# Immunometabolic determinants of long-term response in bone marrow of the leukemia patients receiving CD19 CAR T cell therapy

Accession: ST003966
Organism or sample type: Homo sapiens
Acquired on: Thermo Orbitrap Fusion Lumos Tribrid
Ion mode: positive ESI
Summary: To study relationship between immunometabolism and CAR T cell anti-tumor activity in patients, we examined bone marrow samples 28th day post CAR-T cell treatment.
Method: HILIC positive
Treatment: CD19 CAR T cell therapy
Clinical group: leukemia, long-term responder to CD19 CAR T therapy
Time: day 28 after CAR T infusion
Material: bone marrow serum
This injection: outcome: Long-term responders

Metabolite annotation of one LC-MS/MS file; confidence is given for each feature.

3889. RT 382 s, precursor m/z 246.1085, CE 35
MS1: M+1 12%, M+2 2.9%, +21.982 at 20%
m/z: 44.0493 Int.: 9.6 C2H6N+;
m/z: 55.0176 Int.: 3.7;
m/z: 57.0333 Int.: 5.0 C3H5O+ (loss of C6H11N3O4);
m/z: 60.0807 Int.: 2.5;
m/z: 82.0285 Int.: 2.2;
m/z: 85.0282 Int.: 5.2 C4H5O2+ (loss of C5H11N3O3);
m/z: 114.0658 Int.: 100.0 C4H8N3O+ (loss of C5H8O4);
m/z: 127.9557 Int.: 2.2
Call: Ion C9H16N3O5+, likely [M+H]+ of C9H15N3O5; structure open. Confidence 0.86.

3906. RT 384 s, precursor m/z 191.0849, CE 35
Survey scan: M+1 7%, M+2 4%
m/z: 42.0336 Int.: 21.1 C2H4N+ (loss of C5H11NO2S);
m/z: 56.0492 Int.: 100.0 C3H6N+ (loss of C4H9NO2S);
m/z: 59.0603 Int.: 9.1 C2H7N2+ (loss of C5H8O2S);
m/z: 61.0104 Int.: 77.8 C2H5S+ (loss of C5H10N2O2);
m/z: 87.0260 Int.: 7.6 C4H7S+ (loss of C3H8N2O2);
m/z: 97.0756 Int.: 7.0 C5H9N2+ (loss of C2H6O2S);
m/z: 98.0598 Int.: 6.4 C5H8NO+ (loss of C2H7NOS);
m/z: 104.0525 Int.: 26.2 C4H10NS+ (loss of C3H5NO2);
m/z: 133.0315 Int.: 14.2 C5H9O2S+ (loss of C2H6N2);
m/z: 191.0842 Int.: 8.2 precursor
Call: Ion C7H15N2O2S+, likely [M+H]+ of C7H14N2O2S; structure open. Class: Carboxylic acids and derivatives. Confidence 1.00.
Structure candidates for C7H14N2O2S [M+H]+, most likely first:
- 2-(1-aminoethylideneamino)-4-methylsulfanylbutanoic acid, CSCCC(N=C(C)N)C(=O)O (0.38)
- something else (0.62)

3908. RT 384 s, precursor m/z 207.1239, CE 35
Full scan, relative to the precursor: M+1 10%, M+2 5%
m/z: 42.0337 Int.: 39.4 C2H4N+ (loss of C8H11N3O);
m/z: 43.0177 Int.: 12.0 C2H3O+ (loss of C8H12N4);
m/z: 66.0335 Int.: 31.8 C4H4N+ (loss of C6H11N3O);
m/z: 83.0601 Int.: 100.0 C4H7N2+ (loss of C6H8N2O);
m/z: 84.0441 Int.: 15.9 C4H6NO+ (loss of C6H9N3);
m/z: 124.0865 Int.: 24.8 C6H10N3+ (loss of C4H5NO);
m/z: 148.0865 Int.: 28.2 C8H10N3+ (loss of C2H5NO);
m/z: 165.1129 Int.: 29.0 C8H13N4+ (loss of C2H2O);
m/z: 166.0972 Int.: 10.0 C8H12N3O+ (loss of C2H3N);
m/z: 207.1235 Int.: 8.5 precursor
Call: Composition C10H15N4O+; not identified further. Confidence 0.93.

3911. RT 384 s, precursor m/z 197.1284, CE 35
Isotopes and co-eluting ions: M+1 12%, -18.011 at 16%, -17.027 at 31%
m/z: 46.9548 Int.: 12.0;
m/z: 58.9455 Int.: 12.4;
m/z: 74.9306 Int.: 20.2;
m/z: 81.0445 Int.: 22.4 C4H5N2+ (loss of C6H12O2);
m/z: 90.9894 Int.: 11.4;
m/z: 95.0603 Int.: 27.3 C5H7N2+ (loss of C5H10O2);
m/z: 137.1068 Int.: 100.0 C8H13N2+ (loss of C2H4O2);
m/z: 179.1173 Int.: 37.1 C10H15N2O+ (loss of H2O);
m/z: 197.1283 Int.: 27.9 precursor
Call: Composition C10H17N2O2+; not identified further. Confidence 1.00.

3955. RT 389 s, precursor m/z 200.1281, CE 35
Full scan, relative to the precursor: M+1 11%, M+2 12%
m/z: 41.0385 Int.: 12.7 C3H5+ (loss of C7H13NO3);
m/z: 43.0177 Int.: 13.9 C2H3O+ (loss of C8H15NO2);
m/z: 67.0540 Int.: 100.0 C5H7+ (loss of C5H11NO3);
m/z: 70.0648 Int.: 25.5 C4H8N+ (loss of C6H10O3);
m/z: 71.0488 Int.: 28.2 C4H7O+ (loss of C6H11NO2);
m/z: 88.0753 Int.: 26.1 C4H10NO+ (loss of C6H8O2);
m/z: 95.0488 Int.: 62.0 C6H7O+ (loss of C4H11NO2);
m/z: 140.1066 Int.: 75.4 C8H14NO+ (loss of C2H4O2);
m/z: 182.1172 Int.: 14.8 C10H16NO2+ (loss of H2O);
m/z: 200.1276 Int.: 80.2 precursor
Call: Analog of 1-(morpholin-4-yl)cyclobutane-1-carboxylic acid (O=C(O)C1(N2CCOCC2)CCC1); mass difference +14.0157, +CH2. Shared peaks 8, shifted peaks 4. Formula C10H17NO3, [M+H]+. The scaffold is a hypothesis.
